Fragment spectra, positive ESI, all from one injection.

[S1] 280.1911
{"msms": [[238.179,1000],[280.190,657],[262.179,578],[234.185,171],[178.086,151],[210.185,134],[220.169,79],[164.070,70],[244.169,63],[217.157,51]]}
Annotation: Likely formula C16H25NO3 ([M+H]+, ion C16H26NO3+). Confidence 0.95. RT = 2239 s.
Assigned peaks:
- 164.070 = C9H10NO2+
- 178.086 = C10H12NO2+
- 210.185 = C13H24NO+ loss of C3H2O2
- 217.157 = C15H21O+ loss of CH5NO2
- 220.169 = C14H22NO+ loss of C2H4O2
- 234.185 = C15H24NO+ loss of CH2O2
- 238.179 = C14H24NO2+ loss of C2H2O
- 244.169 = C16H22NO+ loss of 2 H2O
- 262.179 = C16H24NO2+ loss of H2O
- 280.190 = C16H26NO3+ precursor

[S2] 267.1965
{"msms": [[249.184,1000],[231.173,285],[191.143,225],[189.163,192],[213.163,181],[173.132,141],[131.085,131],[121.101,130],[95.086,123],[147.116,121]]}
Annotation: Likely formula C16H26O3 ([M+H]+, ion C16H27O3+). Confidence 0.94. RT = 2240 s.
Assigned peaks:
- 95.086 = C7H11+
- 121.101 = C9H13+
- 131.085 = C10H11+
- 147.116 = C11H15+
- 173.132 = C13H17+ loss of C3H10O3
- 189.163 = C14H21+ loss of C2H6O3
- 191.143 = C13H19O+ loss of C3H8O2
- 213.163 = C16H21+ loss of 3 H2O
- 231.173 = C16H23O+ loss of 2 H2O
- 249.184 = C16H25O2+ loss of H2O

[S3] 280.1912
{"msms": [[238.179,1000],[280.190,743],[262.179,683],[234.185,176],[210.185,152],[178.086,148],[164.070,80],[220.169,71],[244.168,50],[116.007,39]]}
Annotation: Likely formula C16H25NO3 ([M+H]+, ion C16H26NO3+). Confidence 0.95. RT = 2240 s.
Assigned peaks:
- 164.070 = C9H10NO2+
- 178.086 = C10H12NO2+
- 210.185 = C13H24NO+ loss of C3H2O2
- 220.169 = C14H22NO+ loss of C2H4O2
- 234.185 = C15H24NO+ loss of CH2O2
- 238.179 = C14H24NO2+ loss of C2H2O
- 244.168 = C16H22NO+ loss of 2 H2O
- 262.179 = C16H24NO2+ loss of H2O
- 280.190 = C16H26NO3+ precursor

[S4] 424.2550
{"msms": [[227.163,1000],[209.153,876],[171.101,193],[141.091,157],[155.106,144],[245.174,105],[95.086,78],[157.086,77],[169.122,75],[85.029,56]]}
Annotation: Formula only (level 4): ion C19H38NO9+; adduct uncertain. RT = 2241 s.
Assigned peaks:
- 85.029 = C4H5O2+
- 95.086 = C7H11+
- 141.091 = C8H13O2+
- 155.106 = C9H15O2+
- 157.086 = C8H13O3+
- 169.122 = C10H17O2+
- 171.101 = C9H15O3+
- 209.153 = C13H21O2+
- 227.163 = C13H23O3+
- 245.174 = C13H25O4+

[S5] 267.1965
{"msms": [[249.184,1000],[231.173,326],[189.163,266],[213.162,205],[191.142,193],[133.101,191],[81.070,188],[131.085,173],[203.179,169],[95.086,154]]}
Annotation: Likely formula C16H26O3 ([M+H]+, ion C16H27O3+). Confidence 0.95. RT = 2242 s.
Assigned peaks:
- 81.070 = C6H9+
- 95.086 = C7H11+
- 131.085 = C10H11+
- 133.101 = C10H13+
- 189.163 = C14H21+ loss of C2H6O3
- 191.142 = C13H19O+ loss of C3H8O2
- 203.179 = C15H23+ loss of CH2O2 + H2O
- 213.162 = C16H21+ loss of 3 H2O
- 231.173 = C16H23O+ loss of 2 H2O
- 249.184 = C16H25O2+ loss of H2O

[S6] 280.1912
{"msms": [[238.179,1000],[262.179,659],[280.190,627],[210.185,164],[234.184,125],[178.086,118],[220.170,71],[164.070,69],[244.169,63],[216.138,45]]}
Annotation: Likely formula C16H25NO3 ([M+H]+, ion C16H26NO3+). Confidence 0.95. RT = 2242 s.
Assigned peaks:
- 164.070 = C9H10NO2+
- 178.086 = C10H12NO2+
- 210.185 = C13H24NO+ loss of C3H2O2
- 216.138 = C14H18NO+ loss of C2H8O2
- 220.170 = C14H22NO+ loss of C2H4O2
- 234.184 = C15H24NO+ loss of CH2O2
- 238.179 = C14H24NO2+ loss of C2H2O
- 244.169 = C16H22NO+ loss of 2 H2O
- 262.179 = C16H24NO2+ loss of H2O
- 280.190 = C16H26NO3+ precursor

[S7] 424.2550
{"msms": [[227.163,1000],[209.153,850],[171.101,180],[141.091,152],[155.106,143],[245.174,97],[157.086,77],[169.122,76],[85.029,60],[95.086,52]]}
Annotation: Level 4: C19H38NO9+. RT = 2242 s.
Assigned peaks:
- 85.029 = C4H5O2+
- 95.086 = C7H11+
- 141.091 = C8H13O2+
- 155.106 = C9H15O2+
- 157.086 = C8H13O3+
- 169.122 = C10H17O2+
- 171.101 = C9H15O3+
- 209.153 = C13H21O2+
- 227.163 = C13H23O3+
- 245.174 = C13H25O4+

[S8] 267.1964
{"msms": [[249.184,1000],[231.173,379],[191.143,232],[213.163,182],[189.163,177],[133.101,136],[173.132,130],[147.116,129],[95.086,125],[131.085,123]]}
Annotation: Likely formula C16H26O3 ([M+H]+, ion C16H27O3+). Confidence 0.94. RT = 2243 s.
Assigned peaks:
- 95.086 = C7H11+
- 131.085 = C10H11+
- 133.101 = C10H13+
- 147.116 = C11H15+
- 173.132 = C13H17+ loss of C3H10O3
- 189.163 = C14H21+ loss of C2H6O3
- 191.143 = C13H19O+ loss of C3H8O2
- 213.163 = C16H21+ loss of 3 H2O
- 231.173 = C16H23O+ loss of 2 H2O
- 249.184 = C16H25O2+ loss of H2O

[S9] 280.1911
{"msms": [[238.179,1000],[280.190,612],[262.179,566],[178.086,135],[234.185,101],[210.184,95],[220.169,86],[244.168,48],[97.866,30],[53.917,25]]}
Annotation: Likely formula C16H25NO3 ([M+H]+, ion C16H26NO3+). Confidence 0.96. RT = 2243 s.
Assigned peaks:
- 178.086 = C10H12NO2+
- 210.184 = C13H24NO+ loss of C3H2O2
- 220.169 = C14H22NO+ loss of C2H4O2
- 234.185 = C15H24NO+ loss of CH2O2
- 238.179 = C14H24NO2+ loss of C2H2O
- 244.168 = C16H22NO+ loss of 2 H2O
- 262.179 = C16H24NO2+ loss of H2O
- 280.190 = C16H26NO3+ precursor

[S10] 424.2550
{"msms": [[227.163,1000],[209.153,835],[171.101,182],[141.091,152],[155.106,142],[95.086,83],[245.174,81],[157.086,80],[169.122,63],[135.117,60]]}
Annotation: Formula only (level 4): ion C19H38NO9+; adduct uncertain. RT = 2243 s.
Assigned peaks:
- 95.086 = C7H11+
- 135.117 = C10H15+
- 141.091 = C8H13O2+
- 155.106 = C9H15O2+
- 157.086 = C8H13O3+
- 169.122 = C10H17O2+
- 171.101 = C9H15O3+
- 209.153 = C13H21O2+
- 227.163 = C13H23O3+
- 245.174 = C13H25O4+

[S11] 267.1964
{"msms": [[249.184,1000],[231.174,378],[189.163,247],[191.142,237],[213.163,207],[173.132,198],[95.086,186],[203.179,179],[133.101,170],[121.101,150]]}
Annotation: Likely formula C16H26O3 ([M+H]+, ion C16H27O3+). Confidence 0.95. RT = 2244 s.
Assigned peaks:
- 95.086 = C7H11+
- 121.101 = C9H13+
- 133.101 = C10H13+
- 173.132 = C13H17+ loss of C3H10O3
- 189.163 = C14H21+ loss of C2H6O3
- 191.142 = C13H19O+ loss of C3H8O2
- 203.179 = C15H23+ loss of CH2O2 + H2O
- 213.163 = C16H21+ loss of 3 H2O
- 231.174 = C16H23O+ loss of 2 H2O
- 249.184 = C16H25O2+ loss of H2O

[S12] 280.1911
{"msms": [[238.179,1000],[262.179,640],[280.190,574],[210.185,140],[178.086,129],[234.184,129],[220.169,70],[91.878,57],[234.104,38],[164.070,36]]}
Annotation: Likely formula C16H25NO3 ([M+H]+, ion C16H26NO3+). Confidence 0.96. RT = 2244 s.
Assigned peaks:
- 178.086 = C10H12NO2+
- 210.185 = C13H24NO+ loss of C3H2O2
- 220.169 = C14H22NO+ loss of C2H4O2
- 234.184 = C15H24NO+ loss of CH2O2
- 238.179 = C14H24NO2+ loss of C2H2O
- 262.179 = C16H24NO2+ loss of H2O
- 280.190 = C16H26NO3+ precursor

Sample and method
Species: Streptomyces coelicolor
Acquired on: Diones UltiMate 3000
Preparation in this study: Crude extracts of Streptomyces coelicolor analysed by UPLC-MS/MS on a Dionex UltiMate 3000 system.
Title: Streptomyces data August 2019
Tags: Streptomyces
